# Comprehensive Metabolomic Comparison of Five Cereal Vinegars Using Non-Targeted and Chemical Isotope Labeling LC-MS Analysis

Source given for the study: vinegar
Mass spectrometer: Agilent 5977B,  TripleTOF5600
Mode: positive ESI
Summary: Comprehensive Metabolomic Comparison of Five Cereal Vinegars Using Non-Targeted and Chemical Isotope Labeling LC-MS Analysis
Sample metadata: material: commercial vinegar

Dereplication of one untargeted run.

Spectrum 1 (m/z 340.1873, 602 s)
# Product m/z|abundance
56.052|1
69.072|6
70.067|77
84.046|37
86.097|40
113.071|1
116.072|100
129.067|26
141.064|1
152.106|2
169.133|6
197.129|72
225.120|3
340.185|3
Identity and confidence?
C16H26N3O5+; most likely C16H25N3O5 as [M+H]+. No structure assigned. (p = 0.93).
Structure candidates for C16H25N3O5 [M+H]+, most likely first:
0.53 CCC(C)C(NC(=O)C1CCC(=O)N1)C(=O)N1CCCC1C(=O)O
0.11 CC(C)CC(NC(=O)C1CCC(=O)N1)C(=O)N1CCCC1C(=O)O
0.36 not listed
Assigned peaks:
m/z 86.097 C5H12N+
m/z 116.072 C5H10NO2+
m/z 169.133 C9H17N2O+
m/z 197.129 C10H17N2O2+
m/z 340.185 precursor

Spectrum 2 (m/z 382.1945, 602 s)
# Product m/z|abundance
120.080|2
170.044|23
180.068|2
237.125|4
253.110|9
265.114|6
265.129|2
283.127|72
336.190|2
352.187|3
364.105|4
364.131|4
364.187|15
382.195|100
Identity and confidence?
C16H29N3NaO6+; most likely C16H29N3O6 as [M+Na]+. No structure assigned. (p = 0.93).
Assigned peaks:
m/z 170.044 C7H8NO4+
m/z 283.127 C11H20N2NaO5+ (C5H9NO lost)
m/z 352.187 C15H27N3NaO5+ (CH2O lost)
m/z 364.187 C16H27N3NaO5+ (H2O lost)
m/z 382.195 precursor

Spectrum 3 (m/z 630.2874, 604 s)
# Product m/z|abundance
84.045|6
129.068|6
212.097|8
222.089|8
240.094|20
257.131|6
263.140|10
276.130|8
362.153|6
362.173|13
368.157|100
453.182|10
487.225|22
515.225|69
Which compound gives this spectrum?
C29H40N7O9+; most likely C29H39N7O9 as [M+H]+. No structure assigned. Class: Polypeptides. (p = 0.93).
Structure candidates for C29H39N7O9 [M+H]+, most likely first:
0.21 NC(=O)CCC(NC(=O)C1CCC(=O)N1)C(=O)NC(CCC(N)=O)C(=O)NC(Cc1ccccc1)C(=O)N1CCCC1C(=O)O (in silico)
0.79 not listed
Assigned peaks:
m/z 84.045 C4H6NO+
m/z 240.094 C5H14N5O6+
m/z 257.131 C15H17N2O2+
m/z 263.140 C14H19N2O3+
m/z 276.130 C9H18N5O5+
m/z 368.157 C15H22N5O6+

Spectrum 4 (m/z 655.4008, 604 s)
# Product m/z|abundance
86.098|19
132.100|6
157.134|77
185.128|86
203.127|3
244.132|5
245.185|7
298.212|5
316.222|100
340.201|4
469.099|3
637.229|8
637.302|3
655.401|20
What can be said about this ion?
Unknown.

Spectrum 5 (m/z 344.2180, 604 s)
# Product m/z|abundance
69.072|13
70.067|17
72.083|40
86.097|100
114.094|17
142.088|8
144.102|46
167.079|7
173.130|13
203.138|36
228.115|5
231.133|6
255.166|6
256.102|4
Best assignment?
C16H30N3O5+; most likely C16H29N3O5 as [M+H]+. No structure assigned. (p = 0.97).
Assigned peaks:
m/z 86.097 C5H12N+
m/z 144.102 C7H14NO2+
m/z 173.130 C8H17N2O2+
m/z 203.138 C9H19N2O3+
m/z 231.133 C10H19N2O4+

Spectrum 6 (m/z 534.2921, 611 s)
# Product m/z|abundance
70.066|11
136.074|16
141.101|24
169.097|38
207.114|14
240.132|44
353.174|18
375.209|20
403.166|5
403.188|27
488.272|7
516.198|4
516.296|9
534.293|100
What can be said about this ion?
C26H40N5O7+; most likely C26H39N5O7 as [M+H]+. No structure assigned. (p = 0.90).
Assigned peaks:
m/z 70.066 C4H8N+
m/z 136.074 C6H8N4+•
m/z 169.097 C8H13N2O2+
m/z 207.114 C11H15N2O2+
m/z 353.174 C22H25O4+
m/z 375.209 C24H27N2O2+
m/z 403.166 C21H25NO7+•
m/z 403.188 C21H27N2O6+
m/z 534.293 precursor

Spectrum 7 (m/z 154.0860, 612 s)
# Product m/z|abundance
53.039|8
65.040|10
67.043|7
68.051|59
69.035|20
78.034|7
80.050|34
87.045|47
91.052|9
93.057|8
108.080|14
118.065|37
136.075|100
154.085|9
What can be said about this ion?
Ion formula C8H12NO2+; adduct and structure open. (p = 1.00).
Assigned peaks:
m/z 53.039 C4H5+
m/z 65.040 C5H5+ (C3H7NO2 lost)
m/z 69.035 C4H5O+ (C4H7NO lost)
m/z 78.034 C5H4N+ (C3H8O2 lost)
m/z 80.050 C5H6N+ (C3H6O2 lost)
m/z 87.045 C4H7O2+ (C4H5N lost)
m/z 108.080 C7H10N+ (CH2O2 lost)
m/z 118.065 C8H8N+ (2 H2O lost)
m/z 136.075 C8H10NO+ (H2O lost)
m/z 154.085 precursor

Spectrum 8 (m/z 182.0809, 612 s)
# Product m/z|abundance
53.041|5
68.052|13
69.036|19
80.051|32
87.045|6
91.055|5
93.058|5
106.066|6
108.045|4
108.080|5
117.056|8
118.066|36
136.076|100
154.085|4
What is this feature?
C9H12NO3+; most likely C9H11NO3 as [M+H]+. No structure assigned. (p = 0.95).
Structure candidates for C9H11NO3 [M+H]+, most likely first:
0.08 4-(2-Formyl-1H-pyrrol-1-yl)butanoic acid, O=Cc1cccn1CCCC(=O)O
0.03 4-(3-formylpyrrol-1-yl)butanoic acid, O=Cc1ccn(CCCC(=O)O)c1
0.89 not listed
Assigned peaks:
m/z 87.045 C4H7O2+ (C5H5NO lost)
m/z 91.055 C7H7+ (C2H5NO3 lost)
m/z 106.066 C7H8N+ (C2H4O3 lost)
m/z 108.045 C6H6NO+ (C3H6O2 lost)
m/z 108.080 C7H10N+ (C2H2O3 lost)
m/z 118.066 C8H8N+ (CH2O2 + H2O lost)
m/z 136.076 C8H10NO+ (CH2O2 lost)

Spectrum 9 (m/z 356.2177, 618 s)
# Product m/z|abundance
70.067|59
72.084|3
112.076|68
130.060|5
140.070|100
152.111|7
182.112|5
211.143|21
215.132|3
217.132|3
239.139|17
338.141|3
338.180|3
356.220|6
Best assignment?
C17H30N3O5+; most likely C17H29N3O5 as [M+H]+. No structure assigned. (p = 0.97).
Structure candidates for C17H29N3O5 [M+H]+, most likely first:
0.15 CC(=O)N1CCCC1C(=O)NC(C(=O)NC(C(=O)O)C(C)C)C(C)C (in silico)
0.85 not listed
Assigned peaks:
m/z 112.076 C6H10NO+
m/z 140.070 C7H10NO2+
m/z 211.143 C11H19N2O2+
m/z 239.139 C12H19N2O3+
m/z 356.220 precursor

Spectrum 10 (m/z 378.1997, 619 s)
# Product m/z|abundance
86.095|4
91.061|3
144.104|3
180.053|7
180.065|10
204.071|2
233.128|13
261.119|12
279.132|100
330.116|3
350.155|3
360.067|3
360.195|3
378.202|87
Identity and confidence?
C17H29N3NaO5+; most likely C17H29N3O5 as [M+Na]+. No structure assigned. Another ion of the same compound would help confirm this. (p = 0.92).
Assigned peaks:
m/z 180.065 C9H10NO3+
m/z 233.128 C13H17N2O2+
m/z 279.132 C12H20N2NaO4+ (C5H9NO lost)
m/z 378.202 precursor

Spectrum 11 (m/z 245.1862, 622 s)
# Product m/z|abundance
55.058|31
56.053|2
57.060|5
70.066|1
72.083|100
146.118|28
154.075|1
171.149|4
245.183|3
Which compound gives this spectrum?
Unassigned.

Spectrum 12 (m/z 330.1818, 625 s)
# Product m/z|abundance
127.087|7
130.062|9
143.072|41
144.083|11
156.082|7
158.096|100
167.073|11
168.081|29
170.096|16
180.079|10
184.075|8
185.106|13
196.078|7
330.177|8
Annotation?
C18H24N3O3+; most likely C18H23N3O3 as [M+H]+. No structure assigned. Class: Harmala alkaloids. (p = 0.95).
Structure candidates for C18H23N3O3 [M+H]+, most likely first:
0.22 CC1NC(C(=O)NC(C(=O)O)C(C)C)Cc2c1[nH]c1ccccc21 (in silico)
0.78 not listed
Assigned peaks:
m/z 127.087 C6H11N2O+
m/z 130.062 C4H8N3O2+
m/z 143.072 C10H9N+•
m/z 156.082 C11H10N+
m/z 158.096 C11H12N+
m/z 167.073 C12H9N+•
m/z 168.081 C12H10N+
m/z 170.096 C12H12N+
m/z 180.079 C10H12O3+•
m/z 184.075 C12H10NO+
